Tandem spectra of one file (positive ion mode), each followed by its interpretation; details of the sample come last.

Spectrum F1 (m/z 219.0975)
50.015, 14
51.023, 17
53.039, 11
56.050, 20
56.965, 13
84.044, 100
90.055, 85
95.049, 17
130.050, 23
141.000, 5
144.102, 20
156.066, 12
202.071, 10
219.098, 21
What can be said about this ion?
C8H14N2O5, [M+H]+: Gamma-Glutamylalanine or an isomer (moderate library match). CC(NC(=O)CCC(N)C(=O)O)C(=O)O. Class: Organic acids and derivatives > Carboxylic acids and derivatives. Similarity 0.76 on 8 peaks. Eluted at 1.3 min.
Peak formulas, by exact mass: 219.098 = precursor; 202.071 = C8H12NO5+; 156.066 = C7H10NO3+; 130.050 = C5H8NO3+; 90.055 = C3H8NO2+; 84.044 = C4H6NO+; 56.050 = C3H6N+

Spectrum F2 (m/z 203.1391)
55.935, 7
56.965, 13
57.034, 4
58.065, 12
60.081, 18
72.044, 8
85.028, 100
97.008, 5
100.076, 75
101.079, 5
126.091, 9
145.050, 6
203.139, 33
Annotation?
Ion formula C9H19N2O3+; adduct and structure open. Estimated probability 0.98. Eluted at 1.6 min.
Peak formulas, by exact mass: 203.139 = precursor; 126.091 = C7H12NO+; 100.076 = C5H10NO+; 85.028 = C4H5O2+; 72.044 = C3H6NO+; 60.081 = C3H10N+; 58.065 = C3H8N+; 57.034 = C3H5O+

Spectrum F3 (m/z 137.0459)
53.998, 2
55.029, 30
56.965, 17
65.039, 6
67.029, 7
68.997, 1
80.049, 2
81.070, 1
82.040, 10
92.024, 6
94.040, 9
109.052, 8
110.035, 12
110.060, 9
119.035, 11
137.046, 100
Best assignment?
C5H5N4O+; most likely C5H4N4O as [M+H]+. No structure assigned. Likely class: Imidazopyrimidines. Estimated probability 1.00. Eluted at 1.7 min.
Peak formulas, by exact mass: 137.046 = precursor; 119.035 = C5H3N4+; 110.035 = C4H4N3O+; 94.040 = C4H4N3+; 92.024 = C4H2N3+; 82.040 = C3H4N3+; 67.029 = C3H3N2+; 55.029 = C2H3N2+; 53.998 = C2NO+
Ranked candidates for C5H4N4O [M+H]+: 28% Hypoxanthine, Oc1ncnc2nc[nH]c12; 18% Allopurinol, Oc1ncnc2n[nH]cc12; 14% 8H-purin-2-ol, Oc1ncc2c(n1)=NCN=2; 6% 3,4-dihydroimidazo[4,5-b]pyrazin-5-one, O=c1cnc2nc[nH]c2[nH]1; 4% 1H-imidazo[4,5-d][1,2,6]oxadiazepine, C1=NOC=Nc2nc[nH]c21; 30% other

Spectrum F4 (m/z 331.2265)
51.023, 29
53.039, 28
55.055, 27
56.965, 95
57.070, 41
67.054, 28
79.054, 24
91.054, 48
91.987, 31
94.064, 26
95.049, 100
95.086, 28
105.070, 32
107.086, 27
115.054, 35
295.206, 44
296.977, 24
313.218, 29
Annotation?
Ion formula C21H31O3+; adduct and structure open. Estimated probability 1.00. Eluted at 7.1 min.
Peak formulas, by exact mass: 313.218 = C21H29O2+; 295.206 = C21H27O+; 115.054 = C9H7+; 107.086 = C8H11+; 105.070 = C8H9+; 95.086 = C7H11+; 95.049 = C6H7O+; 91.054 = C7H7+; 79.054 = C6H7+; 67.054 = C5H7+; 57.070 = C4H9+; 55.055 = C4H7+; 53.039 = C4H5+; 51.023 = C4H3+
Ranked candidates for C21H30O3 [M+H]+: 13% Bezisterim, C#CC1(O)CCC2C3C(O)C=C4CC(O)CCC4(C)C3CCC21C; 8% CC12CCC3C4CCC(=O)CC4CCC3C1CCC21CCC(=O)O1; 5% C#CC1(O)C(O)CC2C3CC=C4CC(O)CCC4(C)C3CCC21C; 4% 16,17-Epoxypregnenolone, CC(=O)C12OC1CC1C3CC=C4CC(O)CCC4(C)C3CCC12C; 3% CC(=O)C1=CC=C2C3CCC4CC(O)CCC4(C)C3CC(O)C12C; 67% other

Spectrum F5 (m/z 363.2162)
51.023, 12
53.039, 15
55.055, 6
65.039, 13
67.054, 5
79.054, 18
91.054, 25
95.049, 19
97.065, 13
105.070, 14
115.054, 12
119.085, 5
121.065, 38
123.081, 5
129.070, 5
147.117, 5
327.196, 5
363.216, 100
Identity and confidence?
Ion formula C21H31O5+; adduct and structure open. Likely class: Steroids and steroid derivatives. Estimated probability 1.00. Eluted at 7.9 min.
Peak formulas, by exact mass: 363.216 = precursor; 327.196 = C21H27O3+; 147.117 = C11H15+; 129.070 = C10H9+; 123.081 = C8H11O+; 121.065 = C8H9O+; 119.085 = C9H11+; 115.054 = C9H7+; 105.070 = C8H9+; 97.065 = C6H9O+; 95.049 = C6H7O+; 91.054 = C7H7+; 79.054 = C6H7+; 67.054 = C5H7+; 65.039 = C5H5+; 55.055 = C4H7+; 53.039 = C4H5+; 51.023 = C4H3+

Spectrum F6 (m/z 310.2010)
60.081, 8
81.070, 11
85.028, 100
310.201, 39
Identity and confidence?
[M+H]+ of CAR 10:3, C17H27NO4 (rule-based lipid annotation). Eluted at 8.0 min.
Peak formulas, by exact mass: 310.201 = precursor; 85.028 = C4H5O2+; 81.070 = C6H9+; 60.081 = C3H10N+

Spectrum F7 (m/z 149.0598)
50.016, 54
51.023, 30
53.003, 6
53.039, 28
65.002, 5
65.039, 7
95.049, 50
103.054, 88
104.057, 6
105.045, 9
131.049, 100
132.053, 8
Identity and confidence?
C9H9O2+; most likely C9H8O2 as [M+H]+. No structure assigned. Estimated probability 0.98. Eluted at 8.3 min.
Peak formulas, by exact mass: 131.049 = C9H7O+; 103.054 = C8H7+; 95.049 = C6H7O+; 65.039 = C5H5+; 65.002 = C4HO+; 53.039 = C4H5+; 53.003 = C3HO+; 51.023 = C4H3+; 50.016 = C4H2+•
Ranked candidates for C9H8O2 [M+H]+: 13% Cinnamic acid, O=C(O)C=Cc1ccccc1; 87% other

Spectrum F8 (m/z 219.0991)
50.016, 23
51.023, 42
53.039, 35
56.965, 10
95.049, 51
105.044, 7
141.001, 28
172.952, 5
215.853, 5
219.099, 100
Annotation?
Ion formula C11H16NaO3+; adduct and structure open. This ion alone may not settle the call. Estimated probability 0.93. Eluted at 8.3 min.
Peak formulas, by exact mass: 219.099 = precursor; 95.049 = C6H7O+; 53.039 = C4H5+; 51.023 = C4H3+; 50.016 = C4H2+•

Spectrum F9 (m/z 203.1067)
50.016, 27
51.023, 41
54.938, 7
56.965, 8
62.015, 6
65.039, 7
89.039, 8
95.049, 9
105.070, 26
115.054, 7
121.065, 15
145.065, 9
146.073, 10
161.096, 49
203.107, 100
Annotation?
Ion formula C13H15O2+; adduct and structure open. Estimated probability 0.99. Eluted at 10.3 min.
Peak formulas, by exact mass: 203.107 = precursor; 161.096 = C11H13O+; 146.073 = C10H10O+•; 145.065 = C10H9O+; 121.065 = C8H9O+; 115.054 = C9H7+; 105.070 = C8H9+; 95.049 = C6H7O+; 89.039 = C7H5+; 65.039 = C5H5+; 51.023 = C4H3+; 50.016 = C4H2+•

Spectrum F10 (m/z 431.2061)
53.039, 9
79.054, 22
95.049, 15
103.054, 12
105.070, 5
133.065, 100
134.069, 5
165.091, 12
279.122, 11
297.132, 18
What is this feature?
Ion formula C24H31O7+; adduct and structure open. Estimated probability 0.96. Eluted at 10.8 min.
Peak formulas, by exact mass: 279.122 = C15H19O5+; 165.091 = C10H13O2+; 133.065 = C9H9O+; 105.070 = C8H9+; 103.054 = C8H7+; 95.049 = C6H7O+; 79.054 = C6H7+; 53.039 = C4H5+

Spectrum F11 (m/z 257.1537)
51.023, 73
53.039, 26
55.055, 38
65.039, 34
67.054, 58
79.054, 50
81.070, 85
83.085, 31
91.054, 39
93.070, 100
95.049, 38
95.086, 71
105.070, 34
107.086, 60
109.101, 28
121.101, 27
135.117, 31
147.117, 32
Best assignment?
Ion formula probably C17H21O2+. Estimated probability 0.69. Eluted at 11.7 min.
Peak formulas, by exact mass: 147.117 = C11H15+; 135.117 = C10H15+; 121.101 = C9H13+; 109.101 = C8H13+; 107.086 = C8H11+; 105.070 = C8H9+; 95.086 = C7H11+; 95.049 = C6H7O+; 93.070 = C7H9+; 91.054 = C7H7+; 83.085 = C6H11+; 81.070 = C6H9+; 79.054 = C6H7+; 67.054 = C5H7+; 65.039 = C5H5+; 55.055 = C4H7+; 53.039 = C4H5+; 51.023 = C4H3+

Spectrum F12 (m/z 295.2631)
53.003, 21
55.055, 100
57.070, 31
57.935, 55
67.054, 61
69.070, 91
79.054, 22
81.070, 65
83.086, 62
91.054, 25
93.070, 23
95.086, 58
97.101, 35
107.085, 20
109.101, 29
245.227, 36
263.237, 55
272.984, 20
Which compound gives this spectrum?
Ion formula C19H35O2+; adduct and structure open. Likely class: Fatty Acyls. Estimated probability 1.00. Eluted at 12.3 min.
Peak formulas, by exact mass: 263.237 = C18H31O+; 245.227 = C18H29+; 109.101 = C8H13+; 107.085 = C8H11+; 97.101 = C7H13+; 95.086 = C7H11+; 93.070 = C7H9+; 91.054 = C7H7+; 83.086 = C6H11+; 81.070 = C6H9+; 79.054 = C6H7+; 69.070 = C5H9+; 67.054 = C5H7+; 57.070 = C4H9+; 55.055 = C4H7+; 53.003 = C3HO+

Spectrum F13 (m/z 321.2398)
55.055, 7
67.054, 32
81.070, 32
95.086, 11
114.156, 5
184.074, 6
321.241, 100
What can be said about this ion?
Ion formula C18H34NaO3+; adduct and structure open. This ion alone may not settle the call. Estimated probability 0.98. Eluted at 13.9 min.
Peak formulas, by exact mass: 321.241 = precursor; 95.086 = C7H11+; 81.070 = C6H9+; 67.054 = C5H7+; 55.055 = C4H7+

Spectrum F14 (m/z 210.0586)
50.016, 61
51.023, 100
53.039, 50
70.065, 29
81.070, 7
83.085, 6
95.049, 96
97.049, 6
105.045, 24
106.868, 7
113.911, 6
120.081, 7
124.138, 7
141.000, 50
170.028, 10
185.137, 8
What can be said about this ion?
Ion formula C10H12NO2S+; adduct and structure open. Likely class: Benzene and substituted derivatives. Estimated probability 0.98. Eluted at 14.6 min.
Peak formulas, by exact mass: 170.028 = C7H8NO2S+; 141.000 = C6H5O2S+; 120.081 = C8H10N+; 95.049 = C6H7O+; 81.070 = C6H9+; 70.065 = C4H8N+; 53.039 = C4H5+; 51.023 = C4H3+; 50.016 = C4H2+•
Ranked candidates: 30% 1-(benzenesulfonyl)pyrrolidin-2-ol, O=S(=O)(c1ccccc1)N1CCCC1O as [M+H-H2O]+; 13% 1-(benzenesulfonyl)-2,5-dihydropyrrole, O=S(=O)(c1ccccc1)N1CC=CC1 as [M+H]+; 57% other

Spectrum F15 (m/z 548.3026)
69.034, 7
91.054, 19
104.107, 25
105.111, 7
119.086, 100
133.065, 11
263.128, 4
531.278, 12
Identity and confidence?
Formula only (level 4): ion C22H42N7O9+; adduct uncertain. Eluted at 14.8 min.
Peak formulas, by exact mass: 531.278 = C22H39N6O9+; 133.065 = C9H9O+; 119.086 = C9H11+; 104.107 = C5H14NO+; 91.054 = C7H7+; 69.034 = C4H5O+

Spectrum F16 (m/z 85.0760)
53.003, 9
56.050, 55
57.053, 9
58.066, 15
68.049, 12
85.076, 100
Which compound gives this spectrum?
Ion formula C4H9N2+; adduct and structure open. Estimated probability 0.99. Eluted at 15.3 min.
Peak formulas, by exact mass: 85.076 = precursor; 68.049 = C4H6N+; 58.066 = C3H8N+; 56.050 = C3H6N+

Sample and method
Sample origin: Homo sapiens
Acquired on: Q Exactive
Sample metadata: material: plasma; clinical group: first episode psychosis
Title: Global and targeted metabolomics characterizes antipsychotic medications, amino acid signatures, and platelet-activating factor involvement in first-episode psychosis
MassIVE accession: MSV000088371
